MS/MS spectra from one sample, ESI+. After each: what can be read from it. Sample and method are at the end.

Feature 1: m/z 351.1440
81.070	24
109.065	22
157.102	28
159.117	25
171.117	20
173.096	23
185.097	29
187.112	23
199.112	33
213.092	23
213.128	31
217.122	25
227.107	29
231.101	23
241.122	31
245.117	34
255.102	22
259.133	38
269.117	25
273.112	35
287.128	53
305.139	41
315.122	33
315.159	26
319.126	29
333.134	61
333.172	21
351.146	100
Likely formula C18H22O7 ([M+H]+, ion C18H23O7+). Eluted at 5.1 min.
Peak assignments: 81.070 C6H9+; 109.065 C7H9O+; 159.117 C12H15+; 171.117 C13H15+; 173.096 C12H13O+; 185.097 C13H13O+; 187.112 C13H15O+; 199.112 C14H15O+; 213.128 C15H17O+; 217.122 C14H17O2+; 227.107 C15H15O2+; 231.101 C14H15O3+; 241.122 C16H17O2+; 245.117 C15H17O3+; 255.102 C16H15O3+; 259.133 C16H19O3+; 269.117 C17H17O3+; 273.112 C16H17O4+; 287.128 C17H19O4+; 305.139 C17H21O5+; 315.122 C18H19O5+; 333.134 C18H21O6+; 351.146 precursor

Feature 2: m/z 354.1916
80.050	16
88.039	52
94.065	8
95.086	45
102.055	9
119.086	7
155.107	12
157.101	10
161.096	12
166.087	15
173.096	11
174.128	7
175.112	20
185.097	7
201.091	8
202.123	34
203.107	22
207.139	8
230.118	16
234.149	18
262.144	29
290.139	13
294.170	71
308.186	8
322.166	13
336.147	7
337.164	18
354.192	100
Ion formula C18H28NO6+; adduct and structure open. Eluted at 5.3 min.
Peak assignments: 80.050 C5H6N+; 88.039 C3H6NO2+; 94.065 C6H8N+; 95.086 C7H11+; 102.055 C4H8NO2+; 119.086 C9H11+; 155.107 C9H15O2+; 161.096 C11H13O+; 166.087 C9H12NO2+; 173.096 C12H13O+; 174.128 C12H16N+; 175.112 C12H15O+; 185.097 C13H13O+; 202.123 C13H16NO+; 203.107 C13H15O2+; 207.139 C13H19O2+; 234.149 C14H20NO2+; 262.144 C15H20NO3+; 290.139 C16H20NO4+; 294.170 C16H24NO4+; 308.186 C17H26NO4+; 322.166 C17H24NO5+; 337.164 C18H25O6+; 354.192 precursor

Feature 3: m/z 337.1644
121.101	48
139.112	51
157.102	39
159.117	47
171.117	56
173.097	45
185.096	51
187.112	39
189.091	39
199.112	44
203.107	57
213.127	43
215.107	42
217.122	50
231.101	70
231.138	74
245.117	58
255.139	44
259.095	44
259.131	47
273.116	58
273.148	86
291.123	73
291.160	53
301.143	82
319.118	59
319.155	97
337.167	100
Unknown. Eluted at 5.3 min.

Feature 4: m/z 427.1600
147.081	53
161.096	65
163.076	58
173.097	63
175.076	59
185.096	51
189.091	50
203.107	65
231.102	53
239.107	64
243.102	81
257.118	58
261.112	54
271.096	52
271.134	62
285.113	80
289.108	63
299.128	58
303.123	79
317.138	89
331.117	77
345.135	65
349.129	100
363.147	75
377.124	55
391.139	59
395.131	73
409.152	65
Ion formula C20H27O10+; adduct and structure open. Eluted at 5.3 min.
Peak assignments: 147.081 C10H11O+; 161.096 C11H13O+; 163.076 C10H11O2+; 173.097 C12H13O+; 175.076 C11H11O2+; 185.096 C13H13O+; 189.091 C12H13O2+; 203.107 C13H15O2+; 231.102 C14H15O3+; 243.102 C15H15O3+; 257.118 C16H17O3+; 261.112 C15H17O4+; 285.113 C17H17O4+; 289.108 C16H17O5+; 299.128 C18H19O4+; 303.123 C17H19O5+; 317.138 C18H21O5+; 331.117 C18H19O6+; 349.129 C18H21O7+; 377.124 C19H21O8+; 391.139 C20H23O8+

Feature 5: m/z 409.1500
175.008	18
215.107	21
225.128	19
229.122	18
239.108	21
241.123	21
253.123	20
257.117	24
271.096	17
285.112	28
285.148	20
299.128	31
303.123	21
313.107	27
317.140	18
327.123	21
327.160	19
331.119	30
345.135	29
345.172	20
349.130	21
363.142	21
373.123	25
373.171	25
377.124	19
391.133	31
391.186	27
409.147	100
Ion formula C20H25O9+; adduct and structure open. Eluted at 5.2 min.
Peak assignments: 175.008 C2H7O9+; 215.107 C14H15O2+; 225.128 C16H17O+; 229.122 C15H17O2+; 241.123 C16H17O2+; 253.123 C17H17O2+; 257.117 C16H17O3+; 271.096 C16H15O4+; 285.112 C17H17O4+; 285.148 C18H21O3+; 299.128 C18H19O4+; 303.123 C17H19O5+; 313.107 C18H17O5+; 327.123 C19H19O5+; 331.119 C18H19O6+; 345.135 C19H21O6+; 377.124 C19H21O8+; 409.147 precursor

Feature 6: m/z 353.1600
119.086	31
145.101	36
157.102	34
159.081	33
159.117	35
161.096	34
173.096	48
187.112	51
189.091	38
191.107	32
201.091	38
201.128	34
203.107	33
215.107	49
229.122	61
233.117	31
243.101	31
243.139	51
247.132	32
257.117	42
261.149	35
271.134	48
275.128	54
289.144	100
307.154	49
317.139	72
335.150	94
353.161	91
Likely formula C18H24O7 ([M+H]+, ion C18H25O7+). Eluted at 5.3 min.
Peak assignments: 119.086 C9H11+; 159.081 C11H11O+; 159.117 C12H15+; 161.096 C11H13O+; 173.096 C12H13O+; 187.112 C13H15O+; 189.091 C12H13O2+; 191.107 C12H15O2+; 201.091 C13H13O2+; 201.128 C14H17O+; 203.107 C13H15O2+; 215.107 C14H15O2+; 229.122 C15H17O2+; 233.117 C14H17O3+; 243.139 C16H19O2+; 257.117 C16H17O3+; 261.149 C16H21O3+; 271.134 C17H19O3+; 275.128 C16H19O4+; 289.144 C17H21O4+; 307.154 C17H23O5+; 317.139 C18H21O5+; 335.150 C18H23O6+; 353.161 precursor

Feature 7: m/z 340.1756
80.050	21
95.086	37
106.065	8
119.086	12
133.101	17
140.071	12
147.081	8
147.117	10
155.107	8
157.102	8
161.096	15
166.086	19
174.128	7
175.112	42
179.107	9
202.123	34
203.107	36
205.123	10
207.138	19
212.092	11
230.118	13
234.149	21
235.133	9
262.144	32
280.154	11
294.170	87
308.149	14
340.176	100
Ion formula C17H26NO6+; adduct and structure open. Likely class: Carboxylic acids and derivatives. Eluted at 5.2 min.
Peak assignments: 80.050 C5H6N+; 95.086 C7H11+; 106.065 C7H8N+; 119.086 C9H11+; 133.101 C10H13+; 140.071 C7H10NO2+; 147.081 C10H11O+; 147.117 C11H15+; 155.107 C9H15O2+; 161.096 C11H13O+; 166.086 C9H12NO2+; 174.128 C12H16N+; 175.112 C12H15O+; 179.107 C11H15O2+; 202.123 C13H16NO+; 203.107 C13H15O2+; 205.123 C13H17O2+; 207.138 C13H19O2+; 212.092 C10H14NO4+; 230.118 C14H16NO2+; 234.149 C14H20NO2+; 235.133 C14H19O3+; 262.144 C15H20NO3+; 280.154 C15H22NO4+; 294.170 C16H24NO4+; 308.149 C16H22NO5+; 340.176 precursor

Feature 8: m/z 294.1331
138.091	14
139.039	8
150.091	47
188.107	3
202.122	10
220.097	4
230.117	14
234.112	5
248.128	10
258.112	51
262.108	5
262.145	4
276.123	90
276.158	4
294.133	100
Ion formula C15H20NO5+; adduct and structure open. Eluted at 4.9 min.
Peak assignments: 138.091 C8H12NO+; 139.039 C7H7O3+; 150.091 C9H12NO+; 202.122 C13H16NO+; 230.117 C14H16NO2+; 234.112 C13H16NO3+; 248.128 C14H18NO3+; 258.112 C15H16NO3+; 262.108 C14H16NO4+; 276.123 C15H18NO4+; 294.133 precursor

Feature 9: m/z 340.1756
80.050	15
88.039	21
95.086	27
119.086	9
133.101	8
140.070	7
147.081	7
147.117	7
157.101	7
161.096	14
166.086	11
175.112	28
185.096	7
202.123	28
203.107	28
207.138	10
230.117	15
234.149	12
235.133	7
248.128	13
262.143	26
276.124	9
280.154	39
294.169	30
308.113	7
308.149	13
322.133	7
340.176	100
Likely formula C17H25NO6 ([M+H]+, ion C17H26NO6+). Likely class: Carboxylic acids and derivatives. Eluted at 4.9 min.
Peak assignments: 80.050 C5H6N+; 88.039 C3H6NO2+; 95.086 C7H11+; 119.086 C9H11+; 133.101 C10H13+; 140.070 C7H10NO2+; 147.081 C10H11O+; 147.117 C11H15+; 161.096 C11H13O+; 166.086 C9H12NO2+; 175.112 C12H15O+; 185.096 C13H13O+; 202.123 C13H16NO+; 203.107 C13H15O2+; 207.138 C13H19O2+; 230.117 C14H16NO2+; 234.149 C14H20NO2+; 235.133 C14H19O3+; 248.128 C14H18NO3+; 262.143 C15H20NO3+; 280.154 C15H22NO4+; 294.169 C16H24NO4+; 308.149 C16H22NO5+; 340.176 precursor

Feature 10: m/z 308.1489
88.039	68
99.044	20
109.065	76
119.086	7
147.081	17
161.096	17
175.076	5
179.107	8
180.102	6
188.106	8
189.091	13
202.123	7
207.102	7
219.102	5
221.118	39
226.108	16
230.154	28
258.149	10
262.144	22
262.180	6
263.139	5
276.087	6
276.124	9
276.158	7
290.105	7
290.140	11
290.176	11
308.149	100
Tentative composition C16H22NO5+. Eluted at 5.1 min.
Peak assignments: 88.039 C3H6NO2+; 99.044 C5H7O2+; 109.065 C7H9O+; 119.086 C9H11+; 147.081 C10H11O+; 161.096 C11H13O+; 175.076 C11H11O2+; 179.107 C11H15O2+; 180.102 C10H14NO2+; 188.106 C12H14NO+; 189.091 C12H13O2+; 202.123 C13H16NO+; 207.102 C12H15O3+; 219.102 C13H15O3+; 221.118 C13H17O3+; 226.108 C11H16NO4+; 230.154 C15H20NO+; 262.144 C15H20NO3+; 276.124 C15H18NO4+; 308.149 precursor

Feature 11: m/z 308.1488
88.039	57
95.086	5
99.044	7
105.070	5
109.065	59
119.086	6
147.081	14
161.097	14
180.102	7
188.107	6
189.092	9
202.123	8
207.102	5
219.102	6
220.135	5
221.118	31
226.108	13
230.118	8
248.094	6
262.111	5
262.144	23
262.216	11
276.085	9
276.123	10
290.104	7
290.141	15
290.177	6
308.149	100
Tentative composition C16H22NO5+. Eluted at 5.2 min.
Peak assignments: 88.039 C3H6NO2+; 95.086 C7H11+; 99.044 C5H7O2+; 105.070 C8H9+; 109.065 C7H9O+; 119.086 C9H11+; 147.081 C10H11O+; 161.097 C11H13O+; 180.102 C10H14NO2+; 188.107 C12H14NO+; 189.092 C12H13O2+; 202.123 C13H16NO+; 207.102 C12H15O3+; 219.102 C13H15O3+; 221.118 C13H17O3+; 230.118 C14H16NO2+; 262.144 C15H20NO3+; 276.123 C15H18NO4+; 308.149 precursor

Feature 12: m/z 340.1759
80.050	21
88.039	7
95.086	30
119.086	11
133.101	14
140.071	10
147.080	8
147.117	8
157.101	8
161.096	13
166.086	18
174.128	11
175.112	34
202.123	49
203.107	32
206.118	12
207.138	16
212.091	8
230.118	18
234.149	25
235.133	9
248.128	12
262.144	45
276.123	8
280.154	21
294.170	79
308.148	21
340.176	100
Likely formula C17H25NO6 ([M+H]+, ion C17H26NO6+). Likely class: Carboxylic acids and derivatives. Eluted at 5.3 min.
Peak assignments: 80.050 C5H6N+; 88.039 C3H6NO2+; 95.086 C7H11+; 119.086 C9H11+; 133.101 C10H13+; 140.071 C7H10NO2+; 147.080 C10H11O+; 147.117 C11H15+; 161.096 C11H13O+; 166.086 C9H12NO2+; 174.128 C12H16N+; 175.112 C12H15O+; 202.123 C13H16NO+; 203.107 C13H15O2+; 206.118 C12H16NO2+; 207.138 C13H19O2+; 212.091 C10H14NO4+; 230.118 C14H16NO2+; 234.149 C14H20NO2+; 235.133 C14H19O3+; 248.128 C14H18NO3+; 262.144 C15H20NO3+; 276.123 C15H18NO4+; 280.154 C15H22NO4+; 294.170 C16H24NO4+; 308.148 C16H22NO5+; 340.176 precursor

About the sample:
Source given for the study: environmental samples
Acquired on: Q Exactive
Latitude and longitude as deposited: 34.85 N, 121.55 W
Material: seawater dissolved organic matter
Method: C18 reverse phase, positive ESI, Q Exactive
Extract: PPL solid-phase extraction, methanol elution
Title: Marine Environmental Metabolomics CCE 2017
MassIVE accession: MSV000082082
